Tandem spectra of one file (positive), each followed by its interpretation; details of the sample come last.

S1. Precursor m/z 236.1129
57.0340/13 [C3H5O+]  81.0700/4 [C6H9+]  91.0542/5 [C7H7+]  94.0651/8  95.0491/5 [C6H7O+]  95.0855/5 [C7H11+]  99.0442/5 [C5H7O2+]  100.0757/20  101.0598/17 [C5H9O2+]  107.0856/4
109.0648/7 [C7H9O+]  109.1013/4 [C8H13+]  121.1014/4  133.1014/5  149.0960/4  159.0652/100 [C7H11O4+ (C2H7NO2 lost)]  160.0686/8  177.0911/4  189.0913/8  190.0864/4
192.1023/5  219.1015/16
Annotation: Composition C9H18NO6+; not identified further. Estimated probability 1.00. RT 175 s.

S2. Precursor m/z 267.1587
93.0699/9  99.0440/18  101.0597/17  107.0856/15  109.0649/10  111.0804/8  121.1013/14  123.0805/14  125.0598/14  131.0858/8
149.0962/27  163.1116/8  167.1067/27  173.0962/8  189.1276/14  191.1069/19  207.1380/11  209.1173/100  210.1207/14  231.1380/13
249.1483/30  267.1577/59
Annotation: No annotation. RT 177 s.

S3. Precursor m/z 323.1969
95.0855/4  99.0441/2  108.0808/60 [C7H10N+]  109.0842/5  124.0759/5 [C7H10NO+]  125.0235/4  138.0916/9 [C8H12NO+]  150.0914/6 [C9H12NO+]  156.1019/9 [C8H14NO2+]  166.0863/18 [C9H12NO2+]
167.0888/2  168.1019/100 [C9H14NO2+]  169.1053/10  180.1020/52 [C10H14NO2+]  181.1053/6  245.1647/9 [C15H21N2O+ (C2H6O3 lost)]  246.1684/2  247.1440/2  265.1547/2  283.1650/2
305.1859/15 [C17H25N2O3+ (H2O lost)]  306.1896/3
Annotation: Ion formula probably C17H27N2O4+. Estimated probability 0.64. RT 187 s.

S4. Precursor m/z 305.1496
86.0964/1  99.0440/1  100.0757/2  101.0597/2  111.0442/2  131.0493/2  149.0962/1  154.0863/3  160.0756/100 [C10H10NO+]  161.0789/10
177.1024/1  207.1382/1  225.1488/1  260.1387/1  269.1279/4 [C16H17N2O2+ (2 H2O lost)]  270.1125/1  287.1389/27 [C16H19N2O3+ (H2O lost)]  288.1232/1  288.1421/5  305.1496/4 [C16H21N2O4+ precursor]
Annotation: Likely formula C16H20N2O4 ([M+H]+, ion C16H21N2O4+). Class: Indoles and derivatives. Estimated probability 1.00. RT 155 s.
Structure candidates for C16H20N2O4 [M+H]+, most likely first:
- O=C(O)CCCCC(=O)NCCc1c[nH]c2ccc(O)cc12 (in silico): 0.20
- something else: 0.80

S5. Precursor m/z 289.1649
81.0700/11 [C6H9+]  93.0699/11 [C7H9+]  95.0855/12 [C7H11+]  97.0648/11 [C6H9O+]  99.0441/17 [C5H7O2+]  109.0649/13 [C7H9O+]  109.1013/81 [C8H13+]  121.0649/22 [C8H9O+]  123.0806/19 [C8H11O+]  127.0755/13 [C7H11O2+]
127.1119/85 [C8H15O+]  133.1014/13 [C10H13+]  147.1170/13 [C11H15+]  151.1118/18 [C10H15O+]  191.1432/18 [C13H19O+ (CH6O5 lost)]  193.1226/12 [C12H17O2+ (C2H8O4 lost)]  199.1120/12 [C14H15O+ (H10O5 lost)]  209.1538/59 [C13H21O2+ (CH4O4 lost)]  217.1223/29 [C14H17O2+ (H8O4 lost)]  227.1641/100 [C13H23O3+ (CH2O3 lost)]
231.0651/38  235.1328/15 [C14H19O3+ (3 H2O lost)]
Annotation: Likely formula C14H24O6 ([M+H]+, ion C14H25O6+). Estimated probability 0.92. RT 170 s.
Structure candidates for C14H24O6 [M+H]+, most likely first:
- 3,10-dihydroxy-4,9-dimethyldodec-6-enedioic acid, CC(CC=CCC(C)C(O)CC(=O)O)C(O)CC(=O)O: 0.20
- something else: 0.80

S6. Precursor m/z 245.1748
71.0494/32 [C4H7O+]  93.0699/26 [C7H9+]  95.0856/26 [C7H11+]  99.0440/47 [C5H7O2+]  99.0805/38 [C6H11O+]  109.1013/59 [C8H13+]  121.1014/50 [C9H13+]  123.0806/88 [C8H11O+]  124.0874/39  125.0964/31 [C8H13O+]
127.0756/26 [C7H11O2+]  127.1120/34 [C8H15O+]  130.0501/27  133.1014/45 [C10H13+]  148.0606/33  151.1119/70 [C10H15O+ (C3H10O3 lost)]  169.0861/42  191.1434/28 [C13H19O+ (3 H2O lost)]  193.1228/70 [C12H17O2+ (CH8O2 lost)]  209.1539/78 [C13H21O2+ (2 H2O lost)]
211.1331/100 [C12H19O3+ (CH6O lost)]  229.1434/41 [C12H21O4+ (CH4 lost)]
Annotation: Likely formula C13H24O4 ([M+H]+, ion C13H25O4+). Estimated probability 0.92. RT 163 s.

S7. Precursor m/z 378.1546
81.0338/3  99.0441/3  121.0285/12 [C7H5O2+]  123.0442/13 [C7H7O2+]  137.0600/8 [C8H9O2+]  147.0442/18 [C9H7O2+]  165.0547/3  179.0704/13 [C10H11O3+]  189.0549/3  231.0652/26 [C13H11O4+]
232.0685/4  237.0910/5 [C16H13O2+]  249.0756/4 [C13H13O5+]  265.0859/5 [C17H13O3+]  283.0964/31 [C17H15O4+ (C2H9NO3 lost)]  284.0997/8  307.0964/24 [C19H15O4+ (H9NO3 lost)]  308.1000/5  325.1070/100 [C19H17O5+ (2 H2O + NH3 lost)]  326.1103/21
343.1176/21 [C19H19O6+ (H2O + NH3 lost)]  344.1207/5
Annotation: Likely formula C19H20O7 ([M+NH4]+, ion C19H24NO7+). Estimated probability 0.95. RT 192 s.

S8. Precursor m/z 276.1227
84.0445/7 [C4H6NO+]  95.0492/9 [C6H7O+]  95.0855/8 [C7H11+]  97.0648/13 [C6H9O+]  99.0441/33 [C5H7O2+]  101.0598/12 [C5H9O2+]  120.0810/14 [C8H10N+]  127.0754/9 [C7H11O2+]  135.0441/7 [C8H7O2+]  141.0547/9 [C7H9O3+]
142.0779/7  187.0757/21 [C12H11O2+ (C3H7NO2 lost)]  205.1225/18 [C13H17O2+ (C2HNO2 lost)]  213.0915/9 [C14H13O2+ (CH5NO2 lost)]  215.0703/16 [C13H11O3+ (C2H7NO lost)]  223.1329/33  241.1077/7  241.1434/39  258.1125/100 [C15H16NO3+ (H2O lost)]  259.1165/20
260.0531/18  276.1227/50 [C15H18NO4+ precursor]
Annotation: Likely formula C15H17NO4 ([M+H]+, ion C15H18NO4+). Estimated probability 0.92. RT 153 s.

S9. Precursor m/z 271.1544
95.0856/31 [C7H11+]  97.0648/100 [C6H9O+]  99.0440/52 [C5H7O2+]  107.0856/28 [C8H11+]  123.0805/33 [C8H11O+]  127.0755/34 [C7H11O2+]  135.0806/42 [C9H11O+]  141.0549/50 [C7H9O3+]  141.0913/57 [C8H13O2+]  159.0806/54 [C11H11O+]
173.0964/29 [C12H13O+ (C2H10O4 lost)]  175.1120/30 [C12H15O+ (C2H8O4 lost)]  177.0910/27 [C11H13O2+ (C3H10O3 lost)]  193.1228/42 [C12H17O2+ (C2H6O3 lost)]  209.0811/45 [C11H13O4+ (C3H10O lost)]  217.1223/34 [C14H17O2+ (3 H2O lost)]  219.1016/88 [C13H15O3+ (CH8O2 lost)]  235.1326/45 [C14H19O3+ (2 H2O lost)]  237.1122/68 [C13H17O4+ (CH6O lost)]  253.1433/35 [C14H21O4+ (H2O lost)]
255.1228/51 [C13H19O5+ (CH4 lost)]  271.1525/26 [C14H23O5+ precursor]
Annotation: Composition C14H23O5+; not identified further. Estimated probability 0.91. RT 164 s.

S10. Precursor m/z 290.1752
81.0700/7 [C6H9+]  82.0653/16 [C5H8N+]  96.0808/8 [C6H10N+]  99.0441/7 [C5H7O2+]  101.0597/7 [C5H9O2+]  127.0757/4 [C7H11O2+]  151.0754/6 [C9H11O2+]  177.0913/5 [C11H13O2+]  189.0914/15 [C12H13O2+]  191.1071/5 [C12H15O2+ (C5H9NO lost)]
195.1020/9 [C11H15O3+ (C6H9N lost)]  205.0861/9 [C12H13O3+ (C5H11N lost)]  209.1540/7 [C13H21O2+ (C4H3NO lost)]  237.1122/15  255.1225/11  255.1376/5 [C17H19O2+ (H2O + NH3 lost)]  261.1486/10 [C16H21O3+ (CH3N lost)]  272.1644/18 [C17H22NO2+ (H2O lost)]  273.1335/5  273.1484/16 [C17H21O3+ (NH3 lost)]
274.1521/4  290.1749/100 [C17H24NO3+ precursor]
Annotation: Composition C17H24NO3+; not identified further. Estimated probability 1.00. RT 158 s.

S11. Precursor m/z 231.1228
55.0547/25 [C4H7+]  57.0340/11 [C3H5O+]  69.0702/15 [C5H9+]  72.0811/13  79.0544/7 [C6H7+]  83.0856/100 [C6H11+]  86.0965/10  93.0699/12 [C7H9+]  95.0855/8 [C7H11+]  107.0856/8 [C8H11+]
111.0805/53 [C7H11O+]  121.1014/21 [C9H13+]  129.0912/11 [C7H13O2+]  131.0858/7 [C10H11+]  135.1171/24 [C10H15+ (CH4O5 lost)]  139.0757/11 [C8H11O2+ (C3H8O3 lost)]  149.0963/11 [C10H13O+ (CH6O4 lost)]  157.0860/35 [C8H13O3+ (C3H6O2 lost)]  167.1068/13 [C10H15O2+ (CH2O2 + H2O lost)]  175.0967/52 [C8H15O4+ (C3H4O lost)]
213.1124/34 [C11H17O4+ (H2O lost)]  231.1227/35 [C11H19O5+ precursor]
Annotation: Composition C11H19O5+; not identified further. Estimated probability 1.00. RT 155 s.

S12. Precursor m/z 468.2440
97.0648/10 [C6H9O+]  109.0649/12 [C7H9O+]  121.0649/44 [C8H9O+]  139.0756/14 [C8H11O2+]  147.1170/15 [C11H15+]  157.0859/14 [C8H13O3+]  165.1274/8 [C11H17O+]  171.1168/8 [C13H15+]  175.1119/16 [C12H15O+]  189.1276/13 [C13H17O+]
193.1227/18 [C12H17O2+]  199.1121/19 [C14H15O+]  207.1381/13 [C13H19O2+]  211.1331/19 [C12H19O3+]  217.1223/84 [C14H17O2+]  218.1256/13  235.1328/94 [C14H19O3+]  236.1360/15  253.1433/100 [C14H21O4+]  254.1468/15
271.1539/13 [C14H23O5+]  289.1646/15 [C14H25O6+]
Annotation: Likely formula C20H34O11 ([M+NH4]+, ion C20H38NO11+). Estimated probability 0.99. RT 170 s.

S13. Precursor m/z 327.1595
59.0496/89 [C3H7O+]  71.0494/19 [C4H7O+]  81.0701/15 [C6H9+]  93.0699/21 [C7H9+]  95.0491/15 [C6H7O+]  95.0855/17 [C7H11+]  99.0441/37 [C5H7O2+]  107.0856/34 [C8H11+]  109.0649/28 [C7H9O+]  121.1014/15 [C9H13+]
123.0806/23 [C8H11O+]  125.0963/41 [C8H13O+]  133.0651/45 [C9H9O+]  133.1014/15 [C10H13+]  135.0808/15 [C9H11O+]  137.0600/100 [C8H9O2+]  143.1069/17 [C8H15O2+]  149.0962/16 [C10H13O+]  151.0756/20 [C9H11O2+]  163.0753/71 [C10H11O2+]
163.1117/18 [C11H15O+]  291.1295/24
Annotation: Composition C20H23O4+; not identified further. Estimated probability 1.00. RT 191 s.
Structure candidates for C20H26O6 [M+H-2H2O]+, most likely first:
- Secoisolariciresinol, COc1cc(CC(CO)C(CO)Cc2ccc(O)c(OC)c2)ccc1O: 0.30
- something else: 0.70

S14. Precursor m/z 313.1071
99.0440/5 [C5H7O2+]  121.0285/14 [C7H5O2+]  125.0600/4  147.0441/7 [C9H7O2+]  149.0597/4 [C9H9O2+]  151.0754/3  168.1019/4  211.0755/13 [C14H11O2+]  212.0791/3  241.0856/6 [C15H13O3+ (C3H4O2 lost)]
249.0915/6 [C17H13O2+ (CH2O2 + H2O lost)]  253.0857/29 [C16H13O3+ (C2H4O2 lost)]  254.0892/6  267.1015/12 [C17H15O3+ (CH2O2 lost)]  269.0807/15 [C16H13O4+ (C2H4O lost)]  277.0858/57 [C18H13O3+ (2 H2O lost)]  277.1798/3  278.0891/14  279.1226/3  295.0963/100 [C18H15O4+ (H2O lost)]
296.0998/22  313.1047/4 [C18H17O5+ precursor]
Annotation: Composition C18H17O5+; not identified further. Estimated probability 1.00. RT 180 s.

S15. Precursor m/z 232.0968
80.0496/1  81.0336/1  91.0542/19 [C7H7+]  97.0649/2  99.0441/1  158.0964/16 [C11H12N+ (C2H2O3 lost)]  159.0998/2  161.1324/1  186.0916/100 [C12H12NO+ (CH2O2 lost)]  187.0949/15
232.0964/4 [C13H14NO3+ precursor]
Annotation: Likely formula C13H13NO3 ([M+H]+, ion C13H14NO3+). Estimated probability 0.89. RT 185 s.

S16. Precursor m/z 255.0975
95.0855/5 [C7H11+]  97.0648/5 [C6H9O+]  99.0441/22 [C5H7O2+]  101.0598/8 [C5H9O2+]  109.0648/8 [C7H9O+]  111.0805/44 [C7H11O+]  123.0806/6 [C8H11O+]  127.0754/6 [C7H11O2+]  151.0755/5 [C9H11O2+]  167.0857/12
176.0708/100 [C10H10NO2+ (CH5NO3 lost)]  177.0741/11  181.0860/5 [C10H13O3+ (CH2N2O2 lost)]  194.0816/11 [C10H12NO3+ (CH3NO2 lost)]  202.0503/42 [C11H8NO3+ (2 H2O + NH3 lost)]  203.0537/5  220.0605/6 [C11H10NO4+ (H2O + NH3 lost)]  221.0809/12  237.1484/8  238.0711/7 [C11H12NO5+ (NH3 lost)]
239.0914/5  240.1065/10
Annotation: Likely formula C11H11NO5 ([M+NH4]+, ion C11H15N2O5+). Estimated probability 0.94. RT 155 s.

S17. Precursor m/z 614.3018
71.0494/7 [C4H7O+]  85.0285/16 [C4H5O2+]  109.0649/7 [C7H9O+]  121.0649/31 [C8H9O+]  129.0549/6 [C6H9O3+]  139.0757/8 [C8H11O2+]  147.1171/10 [C11H15+]  157.0859/9 [C8H13O3+]  175.1120/9 [C12H15O+]  189.1277/8 [C13H17O+]
193.1227/11 [C12H17O2+]  199.1122/10 [C14H15O+]  207.1379/7 [C13H19O2+]  211.1329/15 [C12H19O3+]  217.1223/58 [C14H17O2+]  218.1257/10  235.1328/73 [C14H19O3+]  236.1361/13  253.1434/100 [C14H21O4+]  254.1465/15
271.1538/20 [C14H23O5+]  289.1644/22 [C14H25O6+]
Annotation: Likely formula C26H44O15 ([M+NH4]+, ion C26H48NO15+). Class: Fatty Acyls. Estimated probability 0.99. RT 165 s.

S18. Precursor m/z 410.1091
57.0452/17 [C2H5N2+]  74.0715/32  114.0351/28 [C5H5FNO+]  116.0707/5  142.0301/75 [C6H5FNO2+]  143.0334/4  255.0728/19  256.0761/3  257.0892/3 [C15H11F2N2+]  273.0833/17
275.0990/20 [C15H13F2N2O+]  289.1021/6  290.1100/7 [C15H14F2N3O+]  304.1256/7 [C16H16F2N3O+]  311.1103/3 [C17H13F2N4+ (H5NO3S lost)]  319.0347/16 [C15H9F2N2O2S+ (C2H9N3O lost)]  320.0379/3  329.1208/6 [C17H15F2N4O+ (H3NO2S lost)]  337.0451/11 [C15H11F2N2O3S+ (C2H7N3 lost)]  346.1471/8 [C17H18F2N5O+ (O2S lost)]
368.0876/6  410.1092/100 [C17H18F2N5O3S+ precursor]
Annotation: Putatively Verubecestat (C17H17F2N5O3S, [M+H]+): n1cc(F)ccc1C(=O)Nc1ccc(F)c(C2(C)CS(=O)(=O)N(C)C(N)=N2)c1. RT 191 s.

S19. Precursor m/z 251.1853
57.0339/6 [C3H5O+]  59.0496/100 [C3H7O+]  60.0529/3  81.0700/4 [C6H9+]  93.0699/4  95.0492/4  99.0441/3  107.0855/4  109.0649/4  117.0911/15 [C6H13O2+]
121.0649/5 [C8H9O+]  123.0805/4  133.1014/3  135.0807/3  144.0809/11  147.1170/3  175.1119/5  216.1019/5  217.1224/5  233.1535/3
234.1122/3  235.1331/4
Annotation: Likely formula C12H26O5 ([M+H]+, ion C12H27O5+). Class: Organooxygen compounds. Estimated probability 0.95. RT 167 s.
Structure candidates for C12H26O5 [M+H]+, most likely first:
- Tetrapropylene glycol, CC(O)COC(C)COC(C)COC(C)CO: 0.48
- CC(O)COCC(C)OC(C)COCC(C)O: 0.05
- 1-[2-[2-(2-hydroxypropoxy)propoxy]propoxy]propan-2-ol, CC(O)COCC(C)OCC(C)OCC(C)O: 0.04
- CC(O)COC(C)COCC(C)OCC(C)O: 0.04
- something else: 0.39

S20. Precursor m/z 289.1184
81.0337/4 [C5H5O+]  82.0652/4 [C5H8N+]  84.0808/5 [C5H10N+]  99.0441/5 [C5H7O2+]  101.0598/4 [C5H9O2+]  123.0807/4 [C8H11O+]  127.0755/4 [C7H11O2+]  128.0708/7 [C6H10NO2+]  156.0656/4 [C7H10NO3+]  174.0764/5 [C7H12NO4+]
195.1021/4 [C11H15O3+ (C4H2N2O lost)]  209.1538/11  227.1642/4  229.0971/47 [C13H13N2O2+ (C2H4O2 lost)]  230.1053/21 [C13H14N2O2+•]  237.1118/6  243.1125/7 [C14H15N2O2+ (CH2O2 lost)]  255.1227/6  271.1075/33 [C15H15N2O3+ (H2O lost)]  272.1110/7
273.1484/4  289.1182/100 [C15H17N2O4+ precursor]
Annotation: Likely formula C15H16N2O4 ([M+H]+, ion C15H17N2O4+). Estimated probability 0.86. RT 161 s.

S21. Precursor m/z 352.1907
55.0547/2  70.0655/2  81.0700/2  86.0965/2  91.0542/61 [C7H7+]  92.0575/5  95.0855/2  100.0757/6 [C5H10NO+]  107.0857/2  116.0708/2
120.0810/3 [C8H10N+]  123.0441/5 [C7H7O2+]  126.0915/2  133.1014/6 [C10H13+]  137.0965/3 [C9H13O+]  180.1020/4 [C10H14NO2+]  191.0706/3 [C11H11O3+]  215.1065/5 [C14H15O2+]  260.1280/6 [C15H18NO3+ (C7H8 lost)]  308.1487/2
334.1813/3 [C22H24NO2+ (H2O lost)]  352.1908/100 [C22H26NO3+ precursor]
Annotation: Composition C22H26NO3+; not identified further. Estimated probability 1.00. RT 174 s.

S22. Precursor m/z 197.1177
81.0701/48 [C6H9+]  85.0285/34 [C4H5O2+]  91.0542/40 [C7H7+]  93.0699/56 [C7H9+]  95.0491/55 [C6H7O+]  97.0648/35 [C6H9O+]  107.0856/87 [C8H11+ (C3H6O3 lost)]  109.0649/49 [C7H9O+ (C4H8O2 lost)]  109.1012/36 [C8H13+ (C3H4O3 lost)]  119.0858/47 [C9H11+ (C2H6O3 lost)]
125.0027/36  133.1015/86 [C10H13+ (CH2O2 + H2O lost)]  135.0807/57 [C9H11O+ (C2H6O2 lost)]  137.0600/76 [C8H9O2+ (C3H8O lost)]  137.0964/52 [C9H13O+ (C2H4O2 lost)]  151.1118/60 [C10H15O+ (CH2O2 lost)]  152.1071/44  153.0912/39 [C9H13O2+ (C2H4O lost)]  161.0962/47 [C11H13O+ (2 H2O lost)]  179.1068/100 [C11H15O2+ (H2O lost)]
181.0859/56 [C10H13O3+ (CH4 lost)]  197.1177/70 [C11H17O3+ precursor]
Annotation: Composition C11H17O3+; not identified further. Estimated probability 1.00. RT 164 s.

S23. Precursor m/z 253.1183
99.0441/7 [C5H7O2+]  99.0804/3  109.0649/2  111.0806/3  125.0964/3  137.0712/3  149.0711/28 [C8H9N2O+]  176.0708/9 [C10H10NO2+ (C2H7NO2 lost)]  193.0975/4  194.0816/2
202.0502/3  208.0969/3  211.1079/2  221.0917/2  235.1077/2  236.0376/4  236.0916/5 [C12H14NO4+ (NH3 lost)]  237.0864/4 [C11H13N2O4+ (CH4 lost)]  237.1487/4  239.1026/100 [C11H15N2O4+ (CH2 lost)]
240.1063/13  253.1180/15 [C12H17N2O4+ precursor]
Annotation: Likely formula C12H16N2O4 ([M+H]+, ion C12H17N2O4+). Estimated probability 0.80. RT 156 s.

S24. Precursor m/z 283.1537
71.0494/29 [C4H7O+]  83.0492/8 [C5H7O+]  93.0699/10 [C7H9+]  95.0492/7 [C6H7O+]  95.0855/10 [C7H11+]  97.0648/18 [C6H9O+]  99.0441/100 [C5H7O2+]  101.0597/7 [C5H9O2+]  109.0648/9 [C7H9O+]  111.0807/7 [C7H11O+]
123.0806/14 [C8H11O+]  125.0599/15 [C7H9O2+]  135.0806/8 [C9H11O+]  137.0964/10 [C9H13O+]  139.0756/20 [C8H11O2+]  147.0806/8 [C10H11O+]  161.0961/8 [C11H13O+]  165.0911/19 [C10H13O2+]  183.1019/29 [C10H15O3+]  207.1017/24 [C12H15O3+ (C3H8O2 lost)]
261.0420/31  283.1520/43 [C15H23O5+ precursor]
Annotation: Composition C15H23O5+; not identified further. Estimated probability 0.99. RT 181 s.

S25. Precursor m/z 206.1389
55.0546/11 [C4H7+]  83.0856/12 [C6H11+]  84.9598/9  88.0393/14  89.0597/8 [C4H9O2+]  97.1012/34 [C7H13+]  99.0441/12 [C5H7O2+]  105.0699/7 [C8H9+]  107.0854/15 [C8H11+ (CH9NO4 lost)]  109.0649/8 [C7H9O+ (C2H11NO3 lost)]
119.0855/10  125.0963/60 [C8H13O+ (CH7NO3 lost)]  135.0807/9 [C9H11O+ (H9NO3 lost)]  146.0602/13  147.0805/11  147.1169/9  149.0961/40  161.0958/13  162.0912/14  171.1016/46 [C9H15O3+ (H2O + NH3 lost)]
189.1124/100 [C9H17O4+ (NH3 lost)]  190.1156/12
Annotation: Composition C9H20NO4+; not identified further. Estimated probability 1.00. RT 184 s.

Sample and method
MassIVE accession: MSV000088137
